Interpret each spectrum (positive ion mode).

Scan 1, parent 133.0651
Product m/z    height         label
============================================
105.071        100.0          C8H9+
91.055         21.9           C7H7+
133.065        11.4           C9H9O+ precursor
79.055         5.9            C6H7+
103.055        4.7            C8H7+
106.074        2.6
95.050         1.4
73.066         1.1
105.042        1.0
Assignment: The ion is C9H9O+. (p = 1.00). Observed at 15.7 min.

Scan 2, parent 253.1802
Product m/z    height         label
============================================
123.081        100.0          C8H11O+
109.102        92.9           C8H13+
147.117        87.1           C11H15+
153.128        69.4           C10H17O+
193.123        68.9           C12H17O2+
107.086        67.5           C8H11+
125.097        57.0           C8H13O+
195.102        56.3           C11H15O3+
135.117        47.3           C10H15+
175.113        45.9           C12H15O+
71.050         44.5           C4H7O+
95.050         42.8           C6H7O+
113.060        42.3           C6H9O2+
235.134        40.5
121.102        40.0           C9H13+
119.086        38.8           C9H11+
95.086         36.8           C7H11+
235.170        36.2           C15H23O2+
169.123        35.1           C10H17O2+
151.112        33.4           C10H15O+
189.128        33.1           C13H17O+
149.097        33.0           C10H13O+
217.124        32.7
137.060        32.4           C8H9O2+
93.071         30.7           C7H9+
109.066        30.6           C7H9O+
133.102        30.5           C10H13+
111.081        30.2           C7H11O+
189.164        29.2           C14H21+
81.071         29.2           C6H9+
153.092        28.4           C9H13O2+
217.159        27.7           C15H21O+
145.102        27.5
105.071        27.3           C8H9+
155.071        26.2           C8H11O3+
135.081        25.7           C9H11O+
Assignment: Likely formula C15H24O3 ([M+H]+, ion C15H25O3+). (p = 0.78). Observed at 15.7 min.

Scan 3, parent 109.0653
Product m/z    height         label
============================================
109.065        100.0          C7H9O+ precursor
67.055         94.8           C5H7+
81.034         67.0           C5H5O+
81.071         62.6           C6H9+
79.055         35.7           C6H7+
87.005         8.4
91.055         6.8            C7H7+
55.055         6.6            C4H7+
53.040         6.2            C4H5+
82.074         5.2
88.005         4.9
65.040         4.0            C5H5+
107.086        3.9
89.003         3.7
94.042         3.2
69.071         2.7
77.999         1.9
80.059         1.9
82.066         1.3
98.008         1.2
97.010         1.2
68.058         1.1
86.007         1.1
69.034         1.0
Assignment: The ion is C7H9O+. (p = 1.00) May be an in-source fragment of scan 2. Observed at 15.7 min.

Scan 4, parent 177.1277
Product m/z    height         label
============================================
177.128        100.0          C12H17O+ precursor
133.102        86.7           C10H13+
135.117        65.1           C10H15+
93.071         50.1           C7H9+
107.086        39.3           C8H11+
149.133        35.7           C11H17+
79.055         35.5           C6H7+
159.117        32.1           C12H15+
91.055         24.5           C7H7+
117.070        23.4           C9H9+
81.071         20.0           C6H9+
131.086        17.9           C10H11+
121.102        14.5           C9H13+
105.071        11.3           C8H9+
67.055         9.5            C5H7+
119.086        8.8            C9H11+
135.081        8.3            C9H11O+
95.086         7.3            C7H11+
97.065         5.8            C6H9O+
69.071         5.3            C5H9+
121.065        5.0            C8H9O+
59.050         4.4            C3H7O+
95.050         4.0            C6H7O+
83.050         3.7            C5H7O+
149.097        3.6            C10H13O+
149.024        3.5
109.066        3.1
83.086         2.6
107.050        2.5
55.055         2.3
69.034         2.2
134.105        2.1
159.081        2.0
111.081        1.7
145.029        1.7
57.071         1.7
Assignment: The ion is C12H17O+. (p = 1.00). Observed at 15.7 min.

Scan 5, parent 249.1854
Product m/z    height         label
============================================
189.164        100.0          C14H21+
161.097        54.1           C11H13O+
93.071         48.5           C7H9+
133.102        38.7           C10H13+
249.186        37.8           C16H25O2+ precursor
119.086        37.7           C9H11+
231.102        33.6
105.071        33.3           C8H9+
137.060        31.2           C8H9O2+
91.055         28.9           C7H7+
95.086         26.8           C7H11+
109.102        26.3           C8H13+
107.086        26.0           C8H11+
135.117        22.0           C10H15+
121.102        21.5           C9H13+
81.071         18.5           C6H9+
147.118        17.9           C11H15+
231.138        17.7
79.055         16.7           C6H7+
121.065        14.7           C8H9O+
231.175        14.6
161.133        14.5           C12H17+
203.144        14.3           C14H19O+
137.097        14.1           C9H13O+
185.133        13.0           C14H17+
131.086        12.8           C10H11+
69.071         12.0           C5H9+
67.055         11.0           C5H7+
213.164        10.6           C16H21+
71.086         10.3           C5H11+
135.081        10.3           C9H11O+
147.081        10.3           C10H11O+
175.149        10.1           C13H19+
145.102        9.9            C11H13+
97.066         9.9            C6H9O+
175.113        9.7            C12H15O+
Assignment: The ion is C16H25O2+. (p = 1.00). Observed at 15.7 min.

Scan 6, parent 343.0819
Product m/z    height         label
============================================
283.061        100.0          C16H11O5+
265.050        84.9           C16H9O4+
211.076        43.3           C14H11O2+
239.071        39.9           C15H11O3+
307.061        31.1           C18H11O5+
279.066        24.5           C17H11O4+
269.082        24.2           C16H13O4+
95.050         20.1           C6H7O+
281.082        18.7           C17H13O4+
105.034        15.1           C7H5O+
251.071        14.3           C16H11O3+
271.097        12.3           C16H15O4+
289.180        11.8
95.086         11.3
109.102        10.9
297.077        10.7           C17H13O5+
81.071         9.2            C6H9+
223.076        8.9            C15H11O2+
97.065         8.3            C6H9O+
123.081        8.2
93.071         7.4            C7H9+
165.055        7.4            C9H9O3+
261.186        7.4
193.086        7.1
325.072        7.1            C18H13O6+
225.091        7.0            C15H13O2+
127.076        6.7
107.086        6.7
133.029        6.4            C8H5O2+
237.055        6.4            C15H9O3+
121.102        6.2
111.081        6.2
271.170        6.0
253.087        5.8            C16H13O3+
99.045         5.8            C5H7O2+
135.117        5.7
Assignment: Likely formula C18H14O7 ([M+H]+, ion C18H15O7+). (p = 0.94). Observed at 15.7 min.

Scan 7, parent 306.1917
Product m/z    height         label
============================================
113.060        100.0          C6H9O2+
97.066         35.8           C6H9O+
69.071         18.0           C5H9+
111.081        16.7           C7H11O+
95.050         13.5           C6H7O+
67.055         12.5           C5H7+
79.055         11.7           C6H7+
99.045         11.3           C5H7O2+
81.071         10.5           C6H9+
288.121        10.3
101.060        9.1            C5H9O2+
213.128        9.1
59.050         8.9            C3H7O+
71.050         8.4            C4H7O+
93.071         7.9            C7H9+
57.035         7.8            C3H5O+
95.086         6.6            C7H11+
260.127        6.0
55.055         5.5            C4H7+
107.086        5.0            C8H11+
121.102        5.0            C9H13+
98.037         4.6
109.065        4.5            C7H9O+
231.139        4.4
109.102        4.1            C8H13+
131.086        3.8
105.034        3.7
235.170        3.6
91.055         3.4
85.066         3.4
145.102        3.3
119.086        3.3
86.097         3.2
73.066         3.1
157.085        3.1
156.081        3.1
Assignment: Likely formula C14H24O6 ([M+NH4]+, ion C14H28NO6+). (p = 0.95). Observed at 15.8 min.

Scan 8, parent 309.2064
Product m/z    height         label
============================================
123.081        100.0          C8H11O+
273.187        87.5           C18H25O2+
121.102        86.2           C9H13+
291.198        85.9           C18H27O3+
81.071         68.1           C6H9+
107.086        66.8           C8H11+
95.086         63.0           C7H11+
133.102        55.2           C10H13+
93.071         53.6           C7H9+
125.097        46.4           C8H13O+
175.112        45.6           C12H15O+
109.065        44.9           C7H9O+
109.102        43.6           C8H13+
119.086        43.4           C9H11+
149.097        42.2           C10H13O+
95.050         39.0           C6H7O+
135.081        38.5           C9H11O+
177.092        38.5
165.092        37.6
105.071        36.9           C8H9+
147.117        36.9           C11H15+
263.083        36.9
161.097        36.6           C11H13O+
249.033        35.6
137.096        35.4           C9H13O+
79.055         35.2           C6H7+
97.066         35.0           C6H9O+
131.086        34.2           C10H11+
145.102        32.9           C11H13+
171.117        32.7
67.055         32.4           C5H7+
99.081         32.0
135.117        30.9           C10H15+
69.071         30.0           C5H9+
163.112        29.7           C11H15O+
111.081        28.5           C7H11O+
Assignment: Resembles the [M+H-H2O]+ spectrum of FA 18:2;O3 (m/z 311.2217); the precursor differs by -H2. That gives C18H29O4+. The link is tentative. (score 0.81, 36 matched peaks). Observed at 15.7 min.

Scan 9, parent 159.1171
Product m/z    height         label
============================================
159.117        100.0          C12H15+ precursor
117.070        94.2           C9H9+
131.086        41.5           C10H11+
95.086         18.8           C7H11+
118.066        15.8
81.071         10.6           C6H9+
89.060         7.9
105.070        7.6            C8H9+
91.055         7.4            C7H7+
113.060        7.2
132.081        6.9
67.055         6.4            C5H7+
71.050         6.2
99.081         6.2
99.045         5.9
57.034         5.6
95.050         4.9
141.092        4.7
79.055         4.5            C6H7+
103.076        4.3
123.081        3.9
141.055        3.8
113.097        3.6
57.071         3.6
144.094        3.6
93.071         3.5
71.086         3.4
101.060        3.2
85.066         3.1
55.055         2.8
113.964        2.8
69.071         2.6
118.074        2.4
83.086         2.3
141.128        2.3
97.066         2.1
Assignment: The ion is C12H15+. (p = 0.97). Observed at 15.7 min.

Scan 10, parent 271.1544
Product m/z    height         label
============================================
123.081        100.0          C8H11O+
195.102        45.1           C11H15O3+
153.091        37.4           C9H13O2+
107.086        34.4           C8H11+
111.081        29.6           C7H11O+
137.060        23.4           C8H9O2+
175.112        18.4           C12H15O+
211.076        17.9
193.123        16.0           C12H17O2+
113.060        15.6           C6H9O2+
235.133        15.1           C14H19O3+
97.066         15.0           C6H9O+
109.102        14.8           C8H13+
133.102        14.2           C10H13+
253.144        14.1           C14H21O4+
135.081        13.6           C9H11O+
101.060        12.9           C5H9O2+
93.071         12.8           C7H9+
151.112        12.0           C10H15O+
95.086         11.3           C7H11+
189.128        10.9           C13H17O+
121.102        9.4            C9H13+
115.076        9.3            C6H11O2+
217.123        9.1            C14H17O2+
177.092        9.1            C11H13O2+
147.117        8.3            C11H15+
81.071         8.1            C6H9+
123.045        7.9            C7H7O2+
207.139        7.6            C13H19O2+
119.086        7.3            C9H11+
137.097        7.3            C9H13O+
69.071         7.0            C5H9+
109.065        6.6            C7H9O+
161.133        6.5            C12H17+
155.071        6.4            C8H11O3+
139.039        6.2            C7H7O3+
Assignment: The ion is C14H23O5+. (p = 0.93). Observed at 15.8 min.

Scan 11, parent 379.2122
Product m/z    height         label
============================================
343.192        100.0          C21H27O4+
325.181        53.9           C21H25O3+
123.045        49.1           C7H7O2+
221.154        36.2           C14H21O2+
203.144        34.7           C14H19O+
201.092        32.1           C13H13O2+
297.186        31.2           C20H25O2+
95.086         27.0           C7H11+
81.071         25.9           C6H9+
333.127        25.3
119.086        22.5           C9H11+
315.196        22.2           C20H27O3+
283.169        21.6
107.086        20.6           C8H11+
251.180        20.0           C19H23+
133.102        19.2           C10H13+
307.171        18.3           C21H23O2+
287.201        18.2           C19H27O2+
175.149        17.8           C13H19+
123.081        16.1           C8H11O+
279.175        15.4           C20H23O+
95.050         15.1           C6H7O+
203.108        15.0           C13H15O2+
121.102        14.8           C9H13+
109.102        14.5           C8H13+
147.117        14.1           C11H15+
145.101        14.0           C11H13+
93.070         13.2           C7H9+
97.066         13.2           C6H9O+
185.133        12.6           C14H17+
105.070        12.6           C8H9+
193.159        12.5           C13H21O+
227.107        11.8
159.118        11.1           C12H15+
109.066        10.8           C7H9O+
315.117        10.6
Assignment: Likely formula C21H30O6 ([M+H]+, ion C21H31O6+). (p = 0.91). Observed at 15.8 min.

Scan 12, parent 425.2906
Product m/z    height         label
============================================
135.117        100.0          C10H15+
195.138        24.8           C12H19O2+
125.060        21.1           C7H9O2+
177.128        16.7           C12H17O+
139.076        16.0           C8H11O2+
93.070         14.4           C7H9+
79.055         12.9           C6H7+
149.133        12.3           C11H17+
133.102        10.6           C10H13+
107.086        5.7            C8H11+
107.050        4.5            C7H7O+
153.128        4.2            C10H17O+
57.071         4.1            C4H9+
159.117        4.1            C12H15+
153.091        3.1
83.050         3.1
95.086         2.8
97.065         2.7
69.071         2.7
81.071         2.6
121.065        2.5
121.102        1.7
61.029         1.6
91.055         1.6
136.120        1.5
135.157        1.2
67.055         1.2
151.112        1.0
Assignment: Ion formula probably C24H41O6+. (p = 0.86). Observed at 15.7 min.

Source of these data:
Source: Mus musculus
Instrument: Q-Exactive
Study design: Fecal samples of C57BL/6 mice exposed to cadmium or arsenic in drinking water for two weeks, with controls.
Run details: medium: drinking water; strain: C57BL/6; time: 2 weeks exposure; method: nanoLC Q-Exactive positive DDA; material: feces
Project: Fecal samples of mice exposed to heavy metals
Keywords: C57BL/6, heavy metal exposure, gut microbiome, gut metabolites
